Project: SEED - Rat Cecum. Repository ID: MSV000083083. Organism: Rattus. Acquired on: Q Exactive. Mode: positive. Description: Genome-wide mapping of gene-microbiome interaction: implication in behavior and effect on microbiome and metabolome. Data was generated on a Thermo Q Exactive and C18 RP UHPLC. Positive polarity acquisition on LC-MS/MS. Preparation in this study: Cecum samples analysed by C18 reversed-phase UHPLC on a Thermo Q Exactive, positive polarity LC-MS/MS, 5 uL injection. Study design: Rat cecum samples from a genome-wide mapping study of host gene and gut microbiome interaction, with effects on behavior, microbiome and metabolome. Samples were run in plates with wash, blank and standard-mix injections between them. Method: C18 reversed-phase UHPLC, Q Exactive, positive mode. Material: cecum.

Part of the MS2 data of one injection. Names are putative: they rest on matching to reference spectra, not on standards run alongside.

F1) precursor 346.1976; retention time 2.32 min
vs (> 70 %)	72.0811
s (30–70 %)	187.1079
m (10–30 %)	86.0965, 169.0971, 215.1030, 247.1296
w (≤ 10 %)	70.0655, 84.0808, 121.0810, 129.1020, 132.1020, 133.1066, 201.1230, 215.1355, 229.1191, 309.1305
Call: Ion C15H28N3O6+, likely [M+H]+ of C15H27N3O6; structure open. Class: Polypeptides.
Possible structures for C15H27N3O6 [M+H]+ (probability): Val-Asp-Ile, CCC(C)C(NC(=O)C(CC(=O)O)NC(=O)C(N)C(C)C)C(=O)O (9%) | Val-Asp-Leu, CC(C)CC(NC(=O)C(CC(=O)O)NC(=O)C(N)C(C)C)C(=O)O (7%) | not listed (84%)
Annotated peaks: 70.0655 = C4H8N+ | 72.0811 = C4H10N+ | 84.0808 = C5H10N+ | 86.0965 = C5H12N+ | 129.1020 = C6H13N2O+ | 132.1020 = C6H14NO2+ | 169.0971 = C8H13N2O2+ (C7H15NO4 lost) | 187.1079 = C8H15N2O3+ (C7H13NO3 lost) | 201.1230 = C9H17N2O3+ (C6H11NO3 lost) | 215.1030 = C9H15N2O4+ (C6H13NO2 lost) | 229.1191 = C10H17N2O4+ (C5H11NO2 lost) | 247.1296 = C10H19N2O5+ (C5H9NO lost)

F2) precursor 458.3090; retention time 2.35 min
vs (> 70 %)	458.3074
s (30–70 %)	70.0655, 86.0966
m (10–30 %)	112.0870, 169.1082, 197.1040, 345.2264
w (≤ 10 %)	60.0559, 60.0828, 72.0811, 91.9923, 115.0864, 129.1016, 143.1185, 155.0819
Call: Ion C20H40N7O5+, likely [M+H]+ of C20H39N7O5; structure open.
Annotated peaks: 70.0655 = C4H8N+ | 72.0811 = C4H10N+ | 86.0966 = C5H12N+ | 112.0870 = C5H10N3+ | 115.0864 = C5H11N2O+ | 129.1016 = C6H13N2O+ | 143.1185 = C7H15N2O+ | 155.0819 = C7H11N2O2+ | 169.1082 = C7H13N4O+ | 197.1040 = C8H13N4O2+ | 458.3074 = C20H40N7O5+ (precursor)

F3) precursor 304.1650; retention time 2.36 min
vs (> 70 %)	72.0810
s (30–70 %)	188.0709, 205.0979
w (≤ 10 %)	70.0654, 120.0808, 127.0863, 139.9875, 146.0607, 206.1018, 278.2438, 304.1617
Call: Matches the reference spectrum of Val-trp. Formula C16H21N3O3, ion [M+H]+, structure CC(C)C(N)C(=O)NC(Cc1c[nH]c2ccccc12)C(=O)O. (Organic acids and derivatives / Carboxylic acids and derivatives).
Annotated peaks: 70.0654 = C4H8N+ | 72.0810 = C4H10N+ valine immonium | 120.0808 = C8H10N+ (C8H12N2O3 lost) | 127.0863 = C6H11N2O+ (C10H11NO2 lost) | 146.0607 = C9H8NO+ (C7H14N2O2 lost) | 188.0709 = C11H10NO2+ (piece *C(Cc1c[nH]c2ccccc12)C(=O)O) | 205.0979 = C11H13N2O2+ (piece *NC(Cc1c[nH]c2ccccc12)C(=O)O)

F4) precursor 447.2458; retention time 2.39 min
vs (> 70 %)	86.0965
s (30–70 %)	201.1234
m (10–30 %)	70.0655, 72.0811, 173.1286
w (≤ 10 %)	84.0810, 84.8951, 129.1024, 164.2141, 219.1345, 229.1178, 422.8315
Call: Ion C19H35N4O8+, likely [M+H]+ of C19H34N4O8; structure open. Class: Polypeptides.
Possible structures for C19H34N4O8 [M+H]+ (probability): CCC(C)C(NC(=O)C(CO)NC(=O)C(CC(=O)O)NC(=O)C(N)CC(C)C)C(=O)O (in silico) (8%) | CC(C)CC(N)C(=O)NC(CC(=O)O)C(=O)NC(CO)C(=O)NC(CC(C)C)C(=O)O (in silico) (4%) | not listed (88%)
Annotated peaks: 70.0655 = C4H8N+ | 72.0811 = C4H10N+ | 84.0810 = C5H10N+ | 86.0965 = C5H12N+ | 129.1024 = C6H13N2O+ | 173.1286 = C8H17N2O2+ | 201.1234 = C9H17N2O3+ | 219.1345 = C9H19N2O4+ | 229.1178 = C10H17N2O4+

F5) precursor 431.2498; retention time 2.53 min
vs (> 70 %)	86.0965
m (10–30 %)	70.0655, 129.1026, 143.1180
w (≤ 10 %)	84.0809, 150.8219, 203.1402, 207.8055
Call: Ion C19H35N4O7+, likely [M+H]+ of C19H34N4O7; structure open.
Annotated peaks: 70.0655 = C4H8N+ | 84.0809 = C5H10N+ | 86.0965 = C5H12N+ | 129.1026 = C6H13N2O+ | 143.1180 = C7H15N2O+

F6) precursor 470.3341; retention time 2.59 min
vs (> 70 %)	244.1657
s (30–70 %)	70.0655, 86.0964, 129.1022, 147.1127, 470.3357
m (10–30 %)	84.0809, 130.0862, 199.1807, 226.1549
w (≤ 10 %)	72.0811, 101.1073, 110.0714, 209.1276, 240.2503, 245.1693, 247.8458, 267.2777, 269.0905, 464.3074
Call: Ion C23H44N5O5+, likely [M+H]+ of C23H43N5O5; structure open. Class: Polypeptides.
Annotated peaks: 70.0655 = C4H8N+ | 72.0811 = C4H10N+ | 84.0809 = C5H10N+ | 86.0964 = C5H12N+ | 101.1073 = C5H13N2+ | 129.1022 = C6H13N2O+ | 130.0862 = C6H12NO2+ | 147.1127 = C6H15N2O2+ | 199.1807 = C11H23N2O+ | 226.1549 = C11H20N3O2+ | 244.1657 = C11H22N3O3+ | 470.3357 = C23H44N5O5+ (precursor)

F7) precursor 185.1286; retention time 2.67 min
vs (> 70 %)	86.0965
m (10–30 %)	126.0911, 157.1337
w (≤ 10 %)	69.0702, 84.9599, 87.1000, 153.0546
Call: Composition C9H17N2O2+; not identified further. Class: Carboxylic acids and derivatives.
Annotated peaks: 86.0965 = C5H12N+ (C4H5NO2 lost) | 126.0911 = C7H12NO+ (C2H5NO lost) | 157.1337 = C8H17N2O+ (CO lost)

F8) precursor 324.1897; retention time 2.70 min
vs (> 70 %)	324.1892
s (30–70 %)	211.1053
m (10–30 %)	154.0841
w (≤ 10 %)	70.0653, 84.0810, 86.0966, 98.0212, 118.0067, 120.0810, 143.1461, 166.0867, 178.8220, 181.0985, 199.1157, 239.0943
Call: Ion C14H27N3NaO4+, likely [M+Na]+ of C14H27N3O4; structure open.
Annotated peaks: 70.0653 = C4H8N+ | 84.0810 = C5H10N+ | 86.0966 = C5H12N+ | 98.0212 = C2H5NNaO2+ | 120.0810 = C8H10N+ | 154.0841 = C6H13NNaO2+ (C8H14N2O2 lost) | 166.0867 = C9H12NO2+ (C5H15N2NaO2 lost) | 211.1053 = C8H16N2NaO3+ (C6H11NO lost) | 324.1892 = C14H27N3NaO4+ (precursor)

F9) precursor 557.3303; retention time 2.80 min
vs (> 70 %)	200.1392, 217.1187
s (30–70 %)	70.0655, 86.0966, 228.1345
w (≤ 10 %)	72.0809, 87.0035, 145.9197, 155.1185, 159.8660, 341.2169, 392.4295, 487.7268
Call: Ion C25H45N6O8+, likely [M+H]+ of C25H44N6O8; structure open. Class: Polypeptides.
Annotated peaks: 70.0655 = C4H8N+ | 72.0809 = C4H10N+ | 86.0966 = C5H12N+ | 155.1185 = C8H15N2O+ | 200.1392 = C9H18N3O2+ | 228.1345 = C10H18N3O3+

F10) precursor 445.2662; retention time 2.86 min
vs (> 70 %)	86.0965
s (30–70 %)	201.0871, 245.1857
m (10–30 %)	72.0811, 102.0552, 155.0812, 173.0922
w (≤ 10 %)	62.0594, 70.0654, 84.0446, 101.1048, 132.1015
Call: Ion C20H37N4O7+, likely [M+H]+ of C20H36N4O7; structure open. Class: Polypeptides.
Annotated peaks: 62.0594 = C2H8NO+ | 70.0654 = C4H8N+ | 72.0811 = C4H10N+ | 84.0446 = C4H6NO+ | 86.0965 = C5H12N+ | 102.0552 = C4H8NO2+ | 132.1015 = C6H14NO2+ | 155.0812 = C7H11N2O2+ | 173.0922 = C7H13N2O3+ | 201.0871 = C8H13N2O4+ | 245.1857 = C12H25N2O3+

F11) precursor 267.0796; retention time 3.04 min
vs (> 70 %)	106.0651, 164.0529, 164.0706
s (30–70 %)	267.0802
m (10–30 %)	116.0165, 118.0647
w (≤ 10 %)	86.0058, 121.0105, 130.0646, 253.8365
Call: Ion C12H15N2O3S+, likely [M+H]+ of C12H14N2O3S; structure open. Class: Carboxylic acids and derivatives.
Possible structures for C12H14N2O3S [M+H]+ (probability): O=C(O)CNC(=O)C1CSC(c2ccccc2)N1 (in silico) (20%) | (2-aminoacetyl) 2-phenyl-1,3-thiazolidine-4-carboxylate, NCC(=O)OC(=O)C1CSC(c2ccccc2)N1 (4%) | not listed (76%)
Annotated peaks: 86.0058 = C3H4NS+ (C9H11NO3 lost) | 106.0651 = C7H8N+ (C5H7NO3S lost) | 116.0165 = C4H6NOS+ (C8H9NO2 lost) | 118.0647 = C8H8N+ (C4H7NO3S lost) | 121.0105 = C7H5S+ (C5H10N2O3 lost) | 130.0646 = C9H8N+ (C3H7NO3S lost) | 164.0529 = C9H10NS+ (C3H5NO3 lost) | 164.0706 = C9H10NO2+ (C3H5NOS lost) | 267.0802 = C12H15N2O3S+ (precursor)

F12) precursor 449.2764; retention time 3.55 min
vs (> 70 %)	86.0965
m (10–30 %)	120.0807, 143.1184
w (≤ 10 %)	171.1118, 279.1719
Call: Ion C23H37N4O5+, likely [M+H]+ of C23H36N4O5; structure open. Class: Polypeptides.
Annotated peaks: 86.0965 = C5H12N+ | 120.0807 = C8H10N+ | 143.1184 = C7H15N2O+ | 171.1118 = C8H15N2O2+

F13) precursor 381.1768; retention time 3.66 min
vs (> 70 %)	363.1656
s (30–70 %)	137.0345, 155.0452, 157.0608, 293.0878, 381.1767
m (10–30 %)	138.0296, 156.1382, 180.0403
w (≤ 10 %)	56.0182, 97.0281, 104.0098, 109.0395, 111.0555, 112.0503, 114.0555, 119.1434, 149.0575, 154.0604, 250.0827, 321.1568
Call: Ion C17H25N4O6+, likely [M+H]+ of C17H24N4O6; structure open.
Annotated peaks: 97.0281 = C5H5O2+ | 109.0395 = C5H5N2O+ | 111.0555 = C5H7N2O+ | 114.0555 = C5H8NO2+ | 137.0345 = C6H5N2O2+ | 138.0296 = C5H4N3O2+ | 154.0604 = C6H8N3O2+ | 155.0452 = C6H7N2O3+ | 156.1382 = C9H18NO+ | 157.0608 = C6H9N2O3+ | 180.0403 = C7H6N3O3+ | 250.0827 = C11H12N3O4+ (C6H13NO2 lost) | 293.0878 = C12H13N4O5+ (C5H12O lost) | 363.1656 = C17H23N4O5+ (H2O lost) | 381.1767 = C17H25N4O6+ (precursor)

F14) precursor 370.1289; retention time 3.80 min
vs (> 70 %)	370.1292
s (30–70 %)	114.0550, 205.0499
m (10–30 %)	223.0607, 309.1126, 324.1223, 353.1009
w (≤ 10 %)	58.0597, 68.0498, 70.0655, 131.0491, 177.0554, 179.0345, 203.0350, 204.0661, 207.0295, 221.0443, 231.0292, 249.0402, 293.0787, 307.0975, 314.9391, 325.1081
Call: Ion C20H20NO6+, likely [M+H]+ of C20H19NO6; structure open.
Possible structures for C20H19NO6 [M+H]+ (probability): O=C1CC(c2ccccc2)Oc2cc(O)c(C3CCC(C(=O)O)N3)c(O)c21 (in silico) (13%) | not listed (87%)
Annotated peaks: 68.0498 = C4H6N+ | 70.0655 = C4H8N+ | 114.0550 = C5H8NO2+ | 131.0491 = C9H7O+ | 177.0554 = C10H9O3+ (C10H11NO3 lost) | 179.0345 = C9H7O4+ (C11H13NO2 lost) | 204.0661 = C11H10NO3+ (C9H10O3 lost) | 205.0499 = C11H9O4+ (C9H11NO2 lost) | 207.0295 = C10H7O5+ (C10H13NO lost) | 221.0443 = C11H9O5+ (C9H11NO lost) | 223.0607 = C11H11O5+ (C9H9NO lost) | 231.0292 = C12H7O5+ (C8H13NO lost) | 249.0402 = C12H9O6+ (C8H11N lost) | 307.0975 = C19H15O4+ (CH5NO2 lost) | 309.1126 = C19H17O4+ (CH3NO2 lost) | 324.1223 = C19H18NO4+ (CH2O2 lost) | 325.1081 = C19H17O5+ (CH3NO lost) | 353.1009 = C20H17O6+ (NH3 lost) | 370.1292 = C20H20NO6+ (precursor)

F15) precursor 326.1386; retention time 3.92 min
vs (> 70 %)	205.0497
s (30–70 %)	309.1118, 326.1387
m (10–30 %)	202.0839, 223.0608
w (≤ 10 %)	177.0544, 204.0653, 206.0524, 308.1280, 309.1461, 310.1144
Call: Composition C19H20NO4+; not identified further.
Annotated peaks: 204.0653 = C11H10NO3+ (C8H10O lost) | 205.0497 = C11H9O4+ (C8H11N lost) | 308.1280 = C19H18NO3+ (H2O lost) | 309.1118 = C19H17O4+ (NH3 lost) | 326.1387 = C19H20NO4+ (precursor)

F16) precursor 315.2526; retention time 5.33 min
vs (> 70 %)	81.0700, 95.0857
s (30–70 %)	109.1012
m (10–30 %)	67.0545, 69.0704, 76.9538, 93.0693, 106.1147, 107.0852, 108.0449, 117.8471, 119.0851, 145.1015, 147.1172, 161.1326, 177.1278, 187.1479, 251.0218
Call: Composition C18H35O4+; not identified further.
Annotated peaks: 67.0545 = C5H7+ | 69.0704 = C5H9+ | 81.0700 = C6H9+ | 93.0693 = C7H9+ | 95.0857 = C7H11+ | 107.0852 = C8H11+ | 109.1012 = C8H13+ | 119.0851 = C9H11+ (C9H24O4 lost) | 145.1015 = C11H13+ (C7H22O4 lost) | 147.1172 = C11H15+ (C7H20O4 lost) | 161.1326 = C12H17+ (C6H18O4 lost)
